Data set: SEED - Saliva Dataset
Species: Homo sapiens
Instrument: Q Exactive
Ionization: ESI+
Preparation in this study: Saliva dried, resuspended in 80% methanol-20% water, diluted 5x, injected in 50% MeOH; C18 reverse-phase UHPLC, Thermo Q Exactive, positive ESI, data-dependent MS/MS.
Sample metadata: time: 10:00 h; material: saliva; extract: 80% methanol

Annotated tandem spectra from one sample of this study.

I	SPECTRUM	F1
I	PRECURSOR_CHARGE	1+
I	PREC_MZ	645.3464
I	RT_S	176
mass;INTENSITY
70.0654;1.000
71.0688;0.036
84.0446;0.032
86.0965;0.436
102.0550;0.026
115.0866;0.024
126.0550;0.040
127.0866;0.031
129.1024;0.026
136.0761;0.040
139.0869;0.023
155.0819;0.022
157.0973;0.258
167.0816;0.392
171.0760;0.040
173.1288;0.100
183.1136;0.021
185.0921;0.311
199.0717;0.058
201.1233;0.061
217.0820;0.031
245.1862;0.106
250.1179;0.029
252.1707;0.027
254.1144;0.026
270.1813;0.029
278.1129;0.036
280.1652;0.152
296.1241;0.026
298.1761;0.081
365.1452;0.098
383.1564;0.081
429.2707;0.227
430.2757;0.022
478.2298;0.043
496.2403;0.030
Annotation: C28H49N6O11+; most likely C28H48N6O11 as [M+H]+. No structure assigned.
Annotated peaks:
  70.0654 = C4H8N+
  86.0965 = C5H12N+
  126.0550 = C6H8NO2+
  136.0761 = C8H10NO+
  157.0973 = C7H13N2O2+
  167.0816 = C8H11N2O2+
  173.1288 = C8H17N2O2+
  185.0921 = C8H13N2O3+
  199.0717 = C8H11N2O4+
  201.1233 = C9H17N2O3+
  245.1862 = C12H25N2O3+
  280.1652 = C14H22N3O3+
  298.1761 = C14H24N3O4+
  478.2298 = C21H36NO11+ loss of C7H13N5

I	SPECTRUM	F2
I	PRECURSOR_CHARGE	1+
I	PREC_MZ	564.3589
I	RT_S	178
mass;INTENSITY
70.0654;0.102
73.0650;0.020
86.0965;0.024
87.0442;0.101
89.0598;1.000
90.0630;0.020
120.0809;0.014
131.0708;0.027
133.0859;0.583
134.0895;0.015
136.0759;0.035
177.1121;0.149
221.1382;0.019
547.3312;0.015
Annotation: Composition C24H54NO13+; not identified further.
Annotated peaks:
  87.0442 = C4H7O2+
  89.0598 = C4H9O2+
  133.0859 = C6H13O3+
  177.1121 = C8H17O4+

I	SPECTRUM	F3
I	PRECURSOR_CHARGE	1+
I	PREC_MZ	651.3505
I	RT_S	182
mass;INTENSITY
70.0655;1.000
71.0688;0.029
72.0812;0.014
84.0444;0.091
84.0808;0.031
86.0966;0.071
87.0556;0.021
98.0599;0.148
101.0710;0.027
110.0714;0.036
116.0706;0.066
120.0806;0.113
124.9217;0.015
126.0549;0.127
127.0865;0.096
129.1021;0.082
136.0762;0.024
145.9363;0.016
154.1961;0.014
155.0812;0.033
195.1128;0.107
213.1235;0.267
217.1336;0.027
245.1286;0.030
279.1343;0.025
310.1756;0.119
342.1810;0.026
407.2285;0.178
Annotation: C34H47N6O7+; most likely C34H46N6O7 as [M+H]+. No structure assigned.
Annotated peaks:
  70.0655 = C4H8N+
  84.0444 = C4H6NO+
  86.0966 = C5H12N+
  98.0599 = C5H8NO+
  116.0706 = C5H10NO2+
  120.0806 = C8H10N+
  126.0549 = C6H8NO2+
  127.0865 = C6H11N2O+
  129.1021 = C6H13N2O+
  195.1128 = C10H15N2O2+
  213.1235 = C10H17N2O3+
  310.1756 = C15H24N3O4+
  407.2285 = C20H31N4O5+
Structure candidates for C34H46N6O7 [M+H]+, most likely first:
  NC(Cc1ccccc1)C(=O)N1CCCC1C(=O)N1CCCC1C(=O)N1CCCC1C(=O)N1CCCC1C(=O)N1CCCC1C(=O)O (in silico) 15%
  something else 85%

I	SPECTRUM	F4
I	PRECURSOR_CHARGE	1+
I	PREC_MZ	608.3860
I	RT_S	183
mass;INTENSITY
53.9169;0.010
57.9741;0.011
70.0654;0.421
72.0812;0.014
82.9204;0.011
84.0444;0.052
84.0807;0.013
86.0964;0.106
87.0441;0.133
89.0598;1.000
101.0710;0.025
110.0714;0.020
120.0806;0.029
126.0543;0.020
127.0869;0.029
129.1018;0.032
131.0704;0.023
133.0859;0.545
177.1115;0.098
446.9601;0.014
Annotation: Composition C26H58NO14+; not identified further.
Annotated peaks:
  87.0441 = C4H7O2+
  89.0598 = C4H9O2+
  133.0859 = C6H13O3+
  177.1115 = C8H17O4+

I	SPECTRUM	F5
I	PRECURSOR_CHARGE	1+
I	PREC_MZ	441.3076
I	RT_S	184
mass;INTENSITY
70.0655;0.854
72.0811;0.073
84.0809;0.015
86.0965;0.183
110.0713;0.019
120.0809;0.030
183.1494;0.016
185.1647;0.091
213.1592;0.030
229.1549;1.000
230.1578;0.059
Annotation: C22H41N4O5+; most likely C22H40N4O5 as [M+H]+. No structure assigned.
Annotated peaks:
  70.0655 = C4H8N+
  72.0811 = C4H10N+
  86.0965 = C5H12N+
  185.1647 = C10H21N2O+
  229.1549 = C11H21N2O3+
Structure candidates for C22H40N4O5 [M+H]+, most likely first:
  CCC(C)C(N)C(=O)NC(C(=O)N1CCCC1C(=O)NC(C(=O)O)C(C)CC)C(C)C (in silico) 13%
  something else 87%

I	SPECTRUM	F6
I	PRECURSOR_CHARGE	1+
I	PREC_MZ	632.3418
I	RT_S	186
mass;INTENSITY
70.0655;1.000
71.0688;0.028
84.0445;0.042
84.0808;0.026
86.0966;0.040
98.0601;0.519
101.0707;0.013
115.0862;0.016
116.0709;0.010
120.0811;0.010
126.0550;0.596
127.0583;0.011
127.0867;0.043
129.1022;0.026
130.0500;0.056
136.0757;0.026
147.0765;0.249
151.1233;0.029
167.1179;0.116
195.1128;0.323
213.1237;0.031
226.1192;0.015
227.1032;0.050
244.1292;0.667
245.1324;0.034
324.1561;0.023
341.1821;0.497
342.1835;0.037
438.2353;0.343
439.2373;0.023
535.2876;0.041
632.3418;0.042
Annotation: C30H46N7O8+; most likely C30H45N7O8 as [M+H]+. No structure assigned.
Annotated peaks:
  70.0655 = C4H8N+
  84.0445 = C4H6NO+
  98.0601 = C5H8NO+
  126.0550 = C6H8NO2+
  127.0867 = C6H11N2O+
  130.0500 = C5H8NO3+
  147.0765 = C5H11N2O3+
  167.1179 = C9H15N2O+
  195.1128 = C10H15N2O2+
  244.1292 = C10H18N3O4+
  341.1821 = C15H25N4O5+
  438.2353 = C20H32N5O6+ loss of C10H14N2O2
  535.2876 = C25H39N6O7+ loss of C5H7NO
  632.3418 = precursor
Structure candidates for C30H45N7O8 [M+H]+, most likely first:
  NC(=O)CCC(NC(=O)C1CCCN1C(=O)C1CCCN1C(=O)C1CCCN1C(=O)C1CCCN1C(=O)C1CCCN1)C(=O)O (in silico) 19%
  something else 81%

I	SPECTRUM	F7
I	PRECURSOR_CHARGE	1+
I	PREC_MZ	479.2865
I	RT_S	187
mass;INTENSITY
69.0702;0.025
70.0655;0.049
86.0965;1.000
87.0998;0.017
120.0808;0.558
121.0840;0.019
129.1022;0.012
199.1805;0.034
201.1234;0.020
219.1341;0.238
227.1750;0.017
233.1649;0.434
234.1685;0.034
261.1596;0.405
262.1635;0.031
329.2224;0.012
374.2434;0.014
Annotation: Composition C24H39N4O6+; not identified further.
Annotated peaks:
  70.0655 = C4H8N+
  86.0965 = C5H12N+
  120.0808 = C8H10N+
  219.1341 = C9H19N2O4+
  233.1649 = C14H21N2O+
  261.1596 = C15H21N2O2+

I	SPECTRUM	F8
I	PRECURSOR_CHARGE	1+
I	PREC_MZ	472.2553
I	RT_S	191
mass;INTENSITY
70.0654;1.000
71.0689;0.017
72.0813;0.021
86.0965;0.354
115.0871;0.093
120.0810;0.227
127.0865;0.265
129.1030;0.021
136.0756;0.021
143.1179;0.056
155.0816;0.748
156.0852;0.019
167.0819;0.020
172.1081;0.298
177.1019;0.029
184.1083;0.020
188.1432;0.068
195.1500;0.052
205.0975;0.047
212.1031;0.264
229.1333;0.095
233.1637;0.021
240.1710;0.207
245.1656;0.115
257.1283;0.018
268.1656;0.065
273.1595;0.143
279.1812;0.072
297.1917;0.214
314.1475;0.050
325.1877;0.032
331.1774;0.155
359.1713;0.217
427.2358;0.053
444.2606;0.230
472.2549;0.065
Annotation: C24H34N5O5+; most likely C24H33N5O5 as [M+H]+. No structure assigned. Class: Carboxylic acids and derivatives.
Annotated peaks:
  70.0654 = C4H8N+
  86.0965 = C5H12N+
  115.0871 = C5H11N2O+
  120.0810 = C8H10N+
  127.0865 = C6H11N2O+
  143.1179 = C7H15N2O+
  155.0816 = C7H11N2O2+
  172.1081 = C7H14N3O2+
  188.1432 = C13H18N+
  195.1500 = C11H19N2O+
  205.0975 = C11H13N2O2+
  212.1031 = C9H14N3O3+
  229.1333 = C14H17N2O+
  240.1710 = C12H22N3O2+
  245.1656 = C15H21N2O+
  268.1656 = C13H22N3O3+
  273.1595 = C16H21N2O2+ loss of C8H13N3O3
  279.1812 = C14H23N4O2+ loss of C10H11NO3
  297.1917 = C14H25N4O3+ loss of C10H9NO2
  331.1774 = C17H23N4O3+ loss of C7H11NO2
  359.1713 = C18H23N4O4+ loss of C6H11NO
  427.2358 = C23H31N4O4+ loss of CH3NO
  444.2606 = C23H34N5O4+ loss of CO
  472.2549 = precursor
Structure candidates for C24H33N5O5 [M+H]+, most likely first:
  CCC(C)C1NC(=O)CNC(=O)C2CCCN2C(=O)CNC(=O)C(Cc2ccccc2)NC1=O (in silico) 8%
  CC(C)CC1NC(=O)CNC(=O)C2CCCN2C(=O)CNC(=O)C(Cc2ccccc2)NC1=O (in silico) 5%
  something else 87%

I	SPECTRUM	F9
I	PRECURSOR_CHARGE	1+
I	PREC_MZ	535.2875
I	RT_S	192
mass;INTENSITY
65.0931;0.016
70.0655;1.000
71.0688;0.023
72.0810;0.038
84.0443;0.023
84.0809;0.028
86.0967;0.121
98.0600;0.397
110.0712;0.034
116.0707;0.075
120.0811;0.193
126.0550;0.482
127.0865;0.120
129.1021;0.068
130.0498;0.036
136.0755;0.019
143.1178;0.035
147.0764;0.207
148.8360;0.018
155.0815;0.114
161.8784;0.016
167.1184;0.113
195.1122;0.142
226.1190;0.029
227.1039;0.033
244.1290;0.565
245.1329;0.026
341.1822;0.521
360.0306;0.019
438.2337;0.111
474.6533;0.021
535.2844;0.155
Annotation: C25H39N6O7+; most likely C25H38N6O7 as [M+H]+. No structure assigned.
Annotated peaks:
  70.0655 = C4H8N+
  86.0967 = C5H12N+
  98.0600 = C5H8NO+
  116.0707 = C5H10NO2+
  120.0811 = C8H10N+
  126.0550 = C6H8NO2+
  127.0865 = C6H11N2O+
  129.1021 = C6H13N2O+
  147.0764 = C5H11N2O3+
  155.0815 = C7H11N2O2+
  167.1184 = C9H15N2O+
  195.1122 = C10H15N2O2+
  244.1290 = C10H18N3O4+
  341.1822 = C15H25N4O5+ loss of C10H14N2O2
  438.2337 = C20H32N5O6+ loss of C5H7NO
  535.2844 = precursor
Structure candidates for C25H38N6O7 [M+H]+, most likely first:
  NC(=O)CCC(NC(=O)C1CCCN1C(=O)C1CCCN1C(=O)C1CCCN1C(=O)C1CCCN1)C(=O)O (in silico) 19%
  something else 81%

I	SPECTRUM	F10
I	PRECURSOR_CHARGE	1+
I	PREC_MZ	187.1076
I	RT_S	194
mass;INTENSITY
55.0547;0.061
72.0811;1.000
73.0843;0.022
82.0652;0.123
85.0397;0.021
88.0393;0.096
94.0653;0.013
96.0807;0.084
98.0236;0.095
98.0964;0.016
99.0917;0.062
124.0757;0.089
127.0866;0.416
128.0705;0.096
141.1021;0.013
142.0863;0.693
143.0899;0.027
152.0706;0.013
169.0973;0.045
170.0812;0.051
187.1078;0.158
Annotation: Composition C8H15N2O3+; not identified further.
Annotated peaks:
  55.0547 = C4H7+ loss of C4H8N2O3
  72.0811 = C4H10N+ loss of C4H5NO3
  82.0652 = C5H8N+ loss of C3H7NO3
  88.0393 = C3H6NO2+ loss of C5H9NO
  96.0807 = C6H10N+ loss of C2H5NO3
  98.0236 = C4H4NO2+ loss of C4H11NO
  99.0917 = C5H11N2+ loss of C3H4O3
  124.0757 = C7H10NO+ loss of CH5NO2
  127.0866 = C6H11N2O+ loss of C2H4O2
  128.0705 = C6H10NO2+ loss of C2H5NO
  142.0863 = C7H12NO2+ loss of CH3NO
  169.0973 = C8H13N2O2+ loss of H2O
  170.0812 = C8H12NO3+ loss of NH3
  187.1078 = precursor

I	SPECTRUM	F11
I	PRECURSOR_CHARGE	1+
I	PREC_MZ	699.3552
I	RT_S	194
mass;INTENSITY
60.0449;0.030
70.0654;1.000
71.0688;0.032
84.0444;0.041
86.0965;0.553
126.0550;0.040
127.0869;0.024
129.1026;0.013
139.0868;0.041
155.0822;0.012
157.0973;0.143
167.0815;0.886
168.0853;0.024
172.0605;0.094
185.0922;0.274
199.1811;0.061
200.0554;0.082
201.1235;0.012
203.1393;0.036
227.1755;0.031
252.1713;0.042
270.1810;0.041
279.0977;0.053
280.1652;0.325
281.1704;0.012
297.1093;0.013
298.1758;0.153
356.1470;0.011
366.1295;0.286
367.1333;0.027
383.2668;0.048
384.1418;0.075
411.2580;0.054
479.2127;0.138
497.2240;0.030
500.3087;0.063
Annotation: C31H51N6O12+; most likely C31H50N6O12 as [M+H]+. No structure assigned.
Annotated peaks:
  70.0654 = C4H8N+
  84.0444 = C4H6NO+
  86.0965 = C5H12N+
  126.0550 = C6H8NO2+
  139.0868 = C7H11N2O+
  157.0973 = C7H13N2O2+
  167.0815 = C8H11N2O2+
  172.0605 = C7H10NO4+
  185.0922 = C8H13N2O3+
  199.1811 = C11H23N2O+
  200.0554 = C8H10NO5+
  252.1713 = C13H22N3O2+
  270.1810 = C13H24N3O3+
  279.0977 = C13H15N2O5+
  280.1652 = C14H22N3O3+
  298.1758 = C14H24N3O4+
  366.1295 = C16H20N3O7+

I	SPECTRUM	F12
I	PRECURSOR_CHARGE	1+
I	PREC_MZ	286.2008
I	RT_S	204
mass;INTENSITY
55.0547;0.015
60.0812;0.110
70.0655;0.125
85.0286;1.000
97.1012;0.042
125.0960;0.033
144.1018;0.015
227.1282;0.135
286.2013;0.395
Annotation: Composition C15H28NO4+; not identified further.
Annotated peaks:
  60.0812 = C3H10N+
  70.0655 = C4H8N+
  85.0286 = C4H5O2+
  97.1012 = C7H13+ loss of C8H15NO4
  227.1282 = C12H19O4+ loss of C3H9N
  286.2013 = precursor

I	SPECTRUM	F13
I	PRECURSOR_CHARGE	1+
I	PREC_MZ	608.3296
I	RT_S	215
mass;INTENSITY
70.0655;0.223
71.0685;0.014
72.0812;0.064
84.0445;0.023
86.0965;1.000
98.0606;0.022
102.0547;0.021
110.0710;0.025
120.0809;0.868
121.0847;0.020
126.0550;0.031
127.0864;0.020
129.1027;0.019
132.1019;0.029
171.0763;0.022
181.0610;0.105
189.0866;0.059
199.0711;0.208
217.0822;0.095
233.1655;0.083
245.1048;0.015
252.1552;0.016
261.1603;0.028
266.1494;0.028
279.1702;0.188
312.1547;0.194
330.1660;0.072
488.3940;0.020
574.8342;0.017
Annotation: C29H46N5O9+; most likely C29H45N5O9 as [M+H]+. No structure assigned.
Annotated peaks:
  70.0655 = C4H8N+
  72.0812 = C4H10N+
  86.0965 = C5H12N+
  120.0809 = C8H10N+
  181.0610 = C8H9N2O3+
  189.0866 = C7H13N2O4+
  199.0711 = C8H11N2O4+
  217.0822 = C8H13N2O5+
  233.1655 = C14H21N2O+
  279.1702 = C15H23N2O3+
  312.1547 = C14H22N3O5+
  330.1660 = C14H24N3O6+

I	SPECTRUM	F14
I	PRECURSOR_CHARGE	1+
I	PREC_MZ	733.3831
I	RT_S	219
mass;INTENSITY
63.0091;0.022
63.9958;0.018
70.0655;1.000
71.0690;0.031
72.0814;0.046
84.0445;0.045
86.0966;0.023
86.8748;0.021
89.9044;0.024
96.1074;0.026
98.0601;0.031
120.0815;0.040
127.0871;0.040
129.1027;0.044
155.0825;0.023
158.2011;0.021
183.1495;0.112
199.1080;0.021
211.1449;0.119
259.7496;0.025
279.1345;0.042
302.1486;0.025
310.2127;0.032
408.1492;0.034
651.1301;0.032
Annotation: No confident match or formula.

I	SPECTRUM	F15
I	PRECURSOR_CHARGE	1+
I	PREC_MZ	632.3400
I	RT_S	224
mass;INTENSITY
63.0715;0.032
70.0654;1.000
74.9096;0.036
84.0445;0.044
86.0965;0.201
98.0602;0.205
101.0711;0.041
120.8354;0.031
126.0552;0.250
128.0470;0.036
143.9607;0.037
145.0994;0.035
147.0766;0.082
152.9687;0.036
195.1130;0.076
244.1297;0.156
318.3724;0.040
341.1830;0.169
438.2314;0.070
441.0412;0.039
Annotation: C30H46N7O8+; most likely C30H45N7O8 as [M+H]+. No structure assigned.
Annotated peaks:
  70.0654 = C4H8N+
  84.0445 = C4H6NO+
  86.0965 = C5H12N+
  98.0602 = C5H8NO+
  101.0711 = C4H9N2O+
  126.0552 = C6H8NO2+
  147.0766 = C5H11N2O3+
  195.1130 = C10H15N2O2+
  341.1830 = C15H25N4O5+
  438.2314 = C15H32N7O8+ loss of C15H14
Structure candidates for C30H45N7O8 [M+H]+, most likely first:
  NC(=O)CCC(NC(=O)C1CCCN1C(=O)C1CCCN1C(=O)C1CCCN1C(=O)C1CCCN1C(=O)C1CCCN1)C(=O)O (in silico) 19%
  something else 81%

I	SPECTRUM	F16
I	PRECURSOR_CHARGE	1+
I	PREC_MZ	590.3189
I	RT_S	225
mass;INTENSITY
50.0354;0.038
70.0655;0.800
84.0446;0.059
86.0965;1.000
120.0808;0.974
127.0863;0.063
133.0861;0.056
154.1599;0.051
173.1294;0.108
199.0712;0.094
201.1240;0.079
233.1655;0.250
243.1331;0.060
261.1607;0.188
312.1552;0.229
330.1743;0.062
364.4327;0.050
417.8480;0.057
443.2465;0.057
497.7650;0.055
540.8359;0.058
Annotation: C29H44N5O8+; most likely C29H43N5O8 as [M+H]+. No structure assigned.
Annotated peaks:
  70.0655 = C4H8N+
  84.0446 = C4H6NO+
  86.0965 = C5H12N+
  120.0808 = C8H10N+
  127.0863 = C6H11N2O+
  154.1599 = C10H20N+
  173.1294 = C8H17N2O2+
  199.0712 = C8H11N2O4+
  201.1240 = C9H17N2O3+
  233.1655 = C14H21N2O+
  243.1331 = C11H19N2O4+
  261.1607 = C15H21N2O2+
  312.1552 = C14H22N3O5+

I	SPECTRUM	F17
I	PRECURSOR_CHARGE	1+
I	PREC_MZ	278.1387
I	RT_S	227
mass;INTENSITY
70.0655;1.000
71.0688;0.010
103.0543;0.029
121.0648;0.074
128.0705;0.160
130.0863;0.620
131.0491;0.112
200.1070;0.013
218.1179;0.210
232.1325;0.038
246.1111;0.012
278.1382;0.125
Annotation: C15H20NO4+; most likely C15H19NO4 as [M+H]+. No structure assigned.
Annotated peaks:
  70.0655 = C4H8N+
  121.0648 = C8H9O+ loss of C7H11NO3
  128.0705 = C6H10NO2+ loss of C9H10O2
  130.0863 = C6H12NO2+ loss of C9H8O2
  131.0491 = C9H7O+ loss of C6H13NO3
  218.1179 = C13H16NO2+ loss of C2H4O2
  278.1382 = precursor
Structure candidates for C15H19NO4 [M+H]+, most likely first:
  COC(=O)C1CCCN1C(=O)C(O)Cc1ccccc1 (in silico) 21%
  something else 79%

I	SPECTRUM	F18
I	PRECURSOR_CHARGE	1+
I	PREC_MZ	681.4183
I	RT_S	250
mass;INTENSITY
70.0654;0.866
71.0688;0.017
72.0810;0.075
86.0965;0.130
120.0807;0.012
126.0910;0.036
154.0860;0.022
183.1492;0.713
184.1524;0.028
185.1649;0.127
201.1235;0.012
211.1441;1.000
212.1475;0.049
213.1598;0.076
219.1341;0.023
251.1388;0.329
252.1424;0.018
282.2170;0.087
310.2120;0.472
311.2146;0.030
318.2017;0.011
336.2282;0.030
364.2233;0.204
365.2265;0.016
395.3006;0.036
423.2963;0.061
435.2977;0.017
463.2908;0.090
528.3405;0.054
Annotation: C33H57N6O9+; most likely C33H56N6O9 as [M+H]+. No structure assigned.
Annotated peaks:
  70.0654 = C4H8N+
  72.0810 = C4H10N+
  86.0965 = C5H12N+
  183.1492 = C10H19N2O+
  185.1649 = C10H21N2O+
  211.1441 = C11H19N2O2+
  213.1598 = C11H21N2O2+
  251.1388 = C13H19N2O3+
  282.2170 = C15H28N3O2+
  310.2120 = C16H28N3O3+
  364.2233 = C19H30N3O4+
  528.3405 = C25H46N5O7+ loss of C8H11NO2
